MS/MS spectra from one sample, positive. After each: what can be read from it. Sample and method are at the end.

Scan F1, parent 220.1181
strong (>30%): 90.0555 [C3H8NO2+] 202.1075 [C9H16NO4+ (loss of H2O)] 220.1180 [C9H18NO5+ precursor]
medium (5-30%): 72.0451 [C3H6NO+] 85.0654 [C5H9O+] 98.0242 [C4H4NO2+] 103.0758 [C5H11O2+ (piece *C(O)C(C)(C)CO)] 116.0345 [C4H6NO3+ (piece *C(=O)NCCC(=O)O)] 124.0759 [C7H10NO+ (loss of C2H8O4)] 142.0864 [C7H12NO2+ (loss of C2H6O3)] 184.0969 [C9H14NO3+ (loss of 2 H2O)]
weak (<5%): 203.1110
pantothenic acid, C9H17NO5, [M+H]+, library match (level 2). SMILES CC(C)(CO)C(O)C(=O)NCCC(=O)O. Eluted at 37 s.

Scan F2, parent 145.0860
strong (>30%): 81.0706 [C6H9+ (loss of CH2O2 + H2O)] 85.0290 [C4H5O2+ (loss of C3H8O)] 121.9665 123.9647 127.0756 [C7H11O2+ (loss of H2O)]
medium (5-30%): 62.9299 79.0549 [C6H7+ (loss of CH6O3)] 84.0450 85.0655 [C5H9O+ (loss of C2H4O2)] 99.0445 [C5H7O2+ (loss of C2H6O)] 100.1126 103.9561 105.9542 109.0652 [C7H9O+ (loss of 2 H2O)] 122.0196 128.0789 128.9713 130.0501
weak (<5%): 67.0550 [C5H7+ (loss of C2H6O3)] 81.0341 [C5H5O+ (loss of C2H8O2)] 84.9605
Likely formula C7H12O3 ([M+H]+, ion C7H13O3+). Estimated probability 0.97. Eluted at 38 s.

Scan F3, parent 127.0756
strong (>30%): 81.0705 [C6H9+ (loss of CH2O2)] 85.0290 [C4H5O2+ (loss of C3H6)] 127.0757 [C7H11O2+ precursor]
medium (5-30%): 57.0343 [C3H5O+ (loss of C4H6O)] 67.0550 [C5H7+ (loss of C2H4O2)] 71.0499 [C4H7O+ (loss of C3H4O)] 79.0549 [C6H7+ (loss of CH4O2)] 81.0341 [C5H5O+ (loss of C2H6O)] 82.0658 83.0498 [C5H7O+ (loss of C2H4O)] 84.9603 85.0654 [C5H9O+ (loss of C2H2O)] 86.9933 100.0248 105.0037 105.9555 109.0288 109.0651 [C7H9O+ (loss of H2O)]
weak (<5%): 69.9347 87.9451 110.0090
The ion is C7H11O2+. Estimated probability 1.00. Eluted at 38 s.

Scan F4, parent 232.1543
strong (>30%): 85.0290 [C4H5O2+] 232.1543 [C11H22NO4+ precursor]
medium (5-30%): 60.0815 [C3H10N+] 71.0498 [C4H7O+] 88.0398 [C3H6NO2+] 95.0862 [C7H11+] 99.0446 [C5H7O2+] 101.9641 114.9718 132.9824 135.0807 [C9H11O+ (loss of C2H11NO3)] 141.0549 142.9665 142.9719 160.9771 161.9849 163.0755 173.0810 [C8H13O4+ (loss of C3H9N)] 181.0862 190.9875 193.8595 199.0964 214.1438 [C11H20NO3+ (loss of H2O)]
weak (<5%): 81.0707 [C6H9+] 86.0324 93.0707 [C7H9+] 97.0293 [C5H5O2+] 123.0444 [C7H7O2+] 139.0757 [C8H11O2+ (loss of C3H11NO2)] 156.0099 196.1348 [C11H18NO2+ (loss of 2 H2O)] 205.9509 221.1927
acylcarnitine; CAR 4:0; C11H21NO4; [M+H]+. Eluted at 45 s.

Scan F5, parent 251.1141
strong (>30%): 137.0459 [C5H5N4O+] 251.1139 [C11H15N4O3+ precursor]
medium (5-30%): 73.0655 [C4H9O+] 97.0653 [C6H9O+] 197.1174 229.9282
weak (<5%): 69.0706 [C5H9+] 138.0491 233.1036 [C11H13N4O2+ (loss of H2O)]
Likely formula C11H14N4O3 ([M+H]+, ion C11H15N4O3+). Estimated probability 0.94. Eluted at 49 s.
Possible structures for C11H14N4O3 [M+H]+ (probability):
O=C(O)CCCCCn1cnc2c(=O)[nH]cnc21 (in silico) (18%)
Aristeromycin M, CC1CC(n2cnc3c(=O)[nH]cnc32)C(O)C1O (6%)
not listed (76%)

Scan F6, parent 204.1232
strong (>30%): 81.0705 [C6H9+] 109.0652 [C7H9O+ (loss of C2H9NO3)] 128.9510 141.0911 [C8H13O2+ (loss of CH5NO2)] 163.9403 169.0860 [C9H13O3+ (loss of H2O + NH3)] 187.0967 [C9H15O4+ (loss of NH3)]
medium (5-30%): 55.9352 88.9691 90.9483 95.0861 [C7H11+] 99.0809 [C6H11O+] 105.9352 123.0807 [C8H11O+ (loss of CH7NO3)] 123.9456 127.0756 [C7H11O2+ (loss of C2H7NO2)] 135.9455 142.0946 146.9615 151.0755 [C9H11O2+ (loss of 2 H2O + NH3)] 153.9559 170.0893 176.9721 181.9510 186.9563
weak (<5%): 70.9586 107.9508
Likely formula C9H14O4 ([M+NH4]+, ion C9H18NO4+). Estimated probability 0.99. Eluted at 52 s.
Possible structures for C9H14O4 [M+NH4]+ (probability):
1,1-Cyclopentanediacetic acid, O=C(O)CC1(CC(=O)O)CCCC1 (16%)
3-(2,2-dimethyl-5-oxooxolan-3-yl)propanoic acid, CC1(C)OC(=O)CC1CCC(=O)O (4%)
not listed (80%)

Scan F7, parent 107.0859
strong (>30%): 79.0549 [C6H7+ (loss of C2H4)] 91.0548 [C7H7+ (loss of CH4)] 105.0703 107.0860 [C8H11+ precursor]
medium (5-30%): 65.0394 [C5H5+ (loss of C3H6)] 71.9301 72.9378 80.0583 86.0070 89.9405 92.0582 95.0497 97.0081
The ion is C8H11+. Estimated probability 1.00. Eluted at 58 s.
Possible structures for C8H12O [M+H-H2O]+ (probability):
2,5-dimethylcyclohexa-2,4-dien-1-ol, CC1=CC=C(C)C(O)C1 (7%)
1,5-dimethylcyclohexa-2,4-dien-1-ol, CC1=CC=CC(C)(O)C1 (6%)
1,4-dimethylcyclohexa-2,4-dien-1-ol, CC1=CCC(C)(O)C=C1 (5%)
not listed (82%)

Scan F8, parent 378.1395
strong (>30%): 140.0468 [C7H8O3+•] 155.0704 [C8H11O3+] 199.0602 [C9H11O5+]
medium (5-30%): 85.0290 [C4H5O2+] 95.0497 [C6H7O+] 97.0289 [C5H5O2+] 123.0443 [C7H7O2+] 156.0737 180.0869 [C6H14NO5+] 181.0495 [C9H9O4+] 200.0638
weak (<5%): 141.0502
[M+NH4]+ of C15H20O10: Glucosyringic acid, COc1cc(C(=O)O)cc(OC)c1OC1OC(CO)C(O)C(O)C1O, or an isomer much like it. Likely class: Tannins. Estimated probability 0.94. Eluted at 60 s.
Possible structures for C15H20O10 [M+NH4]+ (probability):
Glucosyringic acid, COc1cc(C(=O)O)cc(OC)c1OC1OC(CO)C(O)C(O)C1O (40%)
Benzoic acid + 1O, 2MeO, O-Hex, COc1cc(C(=O)OC2OC(CO)C(O)C(O)C2O)cc(OC)c1O (12%)
not listed (48%)

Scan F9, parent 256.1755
strong (>30%): 89.0603 [C4H9O2+ (piece *CCOCCO)] 133.0861 [C6H13O3+ (piece *CCOCCOCCO)] 239.1490 [C10H23O6+ (loss of NH3)]
medium (5-30%): 90.0637 151.0965 [C6H15O4+ (piece *OCCOCCOCCO)] 177.1124 [C8H17O4+ (piece *CCOCCOCCOCCO)] 240.1520
weak (<5%): 134.0894
[M+NH4]+ of C10H22O6: pentaethylene glycol, OCCOCCOCCOCCOCCO. Likely class: Organooxygen compounds. Estimated probability 0.91. Eluted at 60 s.
Possible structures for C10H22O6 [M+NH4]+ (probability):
pentaethylene glycol, OCCOCCOCCOCCOCCO (91%)
not listed (9%)

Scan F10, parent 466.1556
strong (>30%): 69.0342 [C4H5O+] 85.0290 [C4H5O2+] 87.0447 [C4H7O2+] 97.0289 [C5H5O2+] 115.0393 [C5H7O3+] 133.0498 [C5H9O4+] 155.0339 [C7H7O4+]
medium (5-30%): 57.0342 [C3H5O+] 64.9507 116.0425 130.8400 137.0236 [C7H5O3+] 150.0762 [C5H12NO4+] 156.0379 176.1869 255.8457 305.7377 330.0836 [C13H16NO9+]
weak (<5%): 52.9021 53.0116
Likely formula C18H24O13 ([M+NH4]+, ion C18H28NO13+). Estimated probability 0.97. Eluted at 63 s.
Possible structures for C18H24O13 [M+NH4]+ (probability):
O=C(OC1OC(COC2OCC(O)(CO)C2O)C(O)C(O)C1O)c1ccc(O)c(O)c1 (13%)
O=C(O)c1ccc(O)c(OC2OC(COC3OCC(O)(CO)C3O)C(O)C(O)C2O)c1 (in silico) (4%)
O=C(O)c1ccc(OC2OC(COC3OCC(O)(CO)C3O)C(O)C(O)C2O)c(O)c1 (in silico) (4%)
not listed (79%)

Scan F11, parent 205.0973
strong (>30%): 146.0601 [C9H8NO+ (loss of C2H5NO)] 188.0707 [C11H10NO2+ (loss of NH3)]
medium (5-30%): 118.0654 [C8H8N+ (loss of C3H5NO2)] 144.0809 [C10H10N+ (loss of CH3NO2)] 147.0634 159.0918 [C10H11N2+ (loss of CH2O2)] 189.0741
weak (<5%): 132.0809 [C9H10N+ (loss of C2H3NO2)] 170.0601 [C11H8NO+ (loss of H2O + NH3)]
C11H12N2O2, seen as [M+H]+. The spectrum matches Tryptophan, NC(Cc1c[nH]c2ccccc12)C(=O)O (MSI level 2). Alternative with the same formula: O=C(O)CNCc1c[nH]c2ccccc12. Eluted at 64 s.

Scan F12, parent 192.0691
strong (>30%): 56.0503 [C3H6N+] 98.0606 [C5H8NO+ (loss of C2H6O2S)] 104.0533 [C4H10NS+ (loss of C3H4O3)] 133.0320 [C5H9O2S+ (loss of C2H5NO)] 144.0657 [C6H10NO3+ (loss of CH4S)] 150.0585 [C5H12NO2S+ (loss of C2H2O)]
medium (5-30%): 61.0115 [C2H5S+] 102.0555 [C4H8NO2+ (loss of C3H6OS)] 107.9603 128.0197 141.9704 145.0687 146.0636 [C6H12NOS+ (loss of CH2O2)] 170.9731
weak (<5%): 105.0566 168.9402
N-acetyl-dl-methionine, C7H13NO3S, [M+H]+, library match (level 2). SMILES CSCCC(NC(C)=O)C(=O)O The isomer CCCC(=O)NC(CS)C(=O)O fits about as well. Eluted at 70 s.

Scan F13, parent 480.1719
strong (>30%): 71.0499 [C4H7O+] 85.0290 [C4H5O2+] 129.0549 [C6H9O3+]
medium (5-30%): 83.0499 [C5H7O+] 111.0446 [C6H7O2+] 147.0656 [C6H11O4+] 155.0342 [C7H7O4+] 164.0918 [C6H14NO4+]
weak (<5%): 75.0447 [C3H7O2+] 148.8619 160.1370 181.0489 208.9757 213.1779 264.9923 475.7539
Likely formula C19H26O13 ([M+NH4]+, ion C19H30NO13+). Estimated probability 0.98. Eluted at 70 s.

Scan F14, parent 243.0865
strong (>30%): 140.0469 [C7H8O3+•] 155.0704 [C8H11O3+ (loss of C3H4O3)] 181.0497 [C9H9O4+ (loss of C2H6O2)]
medium (5-30%): 61.0292 [C2H5O2+] 95.0497 [C6H7O+] 109.0653 [C7H9O+] 123.0444 [C7H7O2+] 133.0287 [C8H5O2+] 135.0441 [C8H7O2+] 137.0599 [C8H9O2+] 147.0443 [C9H7O2+ (loss of C2H8O4)] 156.0741 165.0547 [C9H9O3+ (loss of C2H6O3)] 179.0705 [C10H11O3+ (loss of CH2O2 + H2O)] 180.0419 [C9H8O4+•] 193.0497 [C10H9O4+ (loss of CH6O2)] 195.0655 [C10H11O4+ (loss of CH4O2)] 197.0807 [C10H13O4+ (loss of CH2O2)] 207.0651 [C11H11O4+ (loss of 2 H2O)] 221.9307 225.0761 [C11H13O5+ (loss of H2O)] 243.0858 [C11H15O6+ precursor]
weak (<5%): 119.0494 [C8H7O+] 182.0533 209.8127
Likely formula C11H14O6 ([M+H]+, ion C11H15O6+). Estimated probability 0.97. Eluted at 79 s.
Possible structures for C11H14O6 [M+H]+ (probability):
2,3-dihydroxy-1-(4-hydroxy-3,5-dimethoxyphenyl)propan-1-one, COc1cc(C(=O)C(O)CO)cc(OC)c1O (48%)
methyl 2-hydroxy-2-(4-hydroxy-3,5-dimethoxyphenyl)acetate, COC(=O)C(O)c1cc(OC)c(O)c(OC)c1 (4%)
not listed (48%)

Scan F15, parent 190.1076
strong (>30%): 137.0598 [C8H9O2+ (loss of 2 H2O + NH3)] 148.9771 155.0704 [C8H11O3+ (loss of H2O + NH3)] 173.0810 [C8H13O4+ (loss of NH3)]
medium (5-30%): 81.0705 [C6H9+] 90.9482 105.9634 107.9063 109.0652 [C7H9O+ (loss of CH7NO3)] 111.0445 [C6H7O2+ (loss of C2H9NO2)] 113.9640 121.9664 123.9647 127.0757 [C7H11O2+ (loss of CH5NO2)] 130.0500 130.9667 138.0633 139.9821 148.9324 149.9406 149.9612 166.9433 166.9876 167.9775 172.9772 174.0845
weak (<5%): 84.0450 109.9034 116.9664 125.9171 128.0195 149.9530 150.9297 156.0739 168.9401
Likely formula C8H12O4 ([M+NH4]+, ion C8H16NO4+). Estimated probability 0.99. Eluted at 86 s.

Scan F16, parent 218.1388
strong (>30%): 99.0446 [C5H7O2+] 183.1018 [C10H15O3+ (loss of H2O + NH3)]
medium (5-30%): 123.0807 [C8H11O+ (loss of C2H9NO3)] 127.0756 [C7H11O2+ (loss of C3H9NO2)] 137.0963 [C9H13O+ (loss of CH7NO3)] 155.1068 [C9H15O2+ (loss of CH5NO2)] 165.0912 [C10H13O2+ (loss of 2 H2O + NH3)] 176.9721 184.1051
weak (<5%): 141.0911 [C8H13O2+ (loss of C2H7NO2)]
Likely formula C10H16O4 ([M+NH4]+, ion C10H20NO4+). Estimated probability 0.99. Eluted at 108 s.
Possible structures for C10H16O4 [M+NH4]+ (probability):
6,9-dioxo-decanoic acid, CC(=O)CCC(=O)CCCCC(=O)O (18%)
not listed (82%)

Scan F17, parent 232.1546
strong (>30%): 179.1069 [C11H15O2+ (loss of 2 H2O + NH3)] 197.1174 [C11H17O3+ (loss of H2O + NH3)]
medium (5-30%): 55.0524 71.0499 [C4H7O+] 84.9226 107.0495 [C7H7O+] 107.0859 [C8H11+] 133.1272 153.0911 [C9H13O2+ (loss of C2H9NO2)] 161.0962 [C11H13O+ (loss of H9NO3)] 180.1101 181.0860 194.9407 199.0965 208.9549 208.9735
weak (<5%): 54.0614 93.9264
Likely formula C11H18O4 ([M+NH4]+, ion C11H22NO4+). Estimated probability 0.94. Eluted at 112 s.

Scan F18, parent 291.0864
strong (>30%): 123.0444 [C7H7O2+] 139.0391 [C7H7O3+]
medium (5-30%): 124.0476 140.0426 147.0441 [C9H7O2+] 165.0547 [C9H9O3+] 207.0656 [C11H11O4+ (loss of C4H4O2)]
weak (<5%): 291.0870 [C15H15O6+ precursor]
[M+H]+ of epicatechin (C15H14O6); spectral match. Oc1cc(O)c2c(c1)OC(c1ccc(O)c(O)c1)C(O)C2 The spectrum does not separate it from 3`,4,4`,5,7-Pentahydroxyflavan (Oc1cc(O)c2c(c1)OC(c1ccc(O)c(O)c1)CC2O). Eluted at 114 s.

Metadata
Species: Homo sapiens
Mass spectrometer: Q Exactive
Study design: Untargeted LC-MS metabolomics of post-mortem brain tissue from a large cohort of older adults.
Material: brain tissue
Title: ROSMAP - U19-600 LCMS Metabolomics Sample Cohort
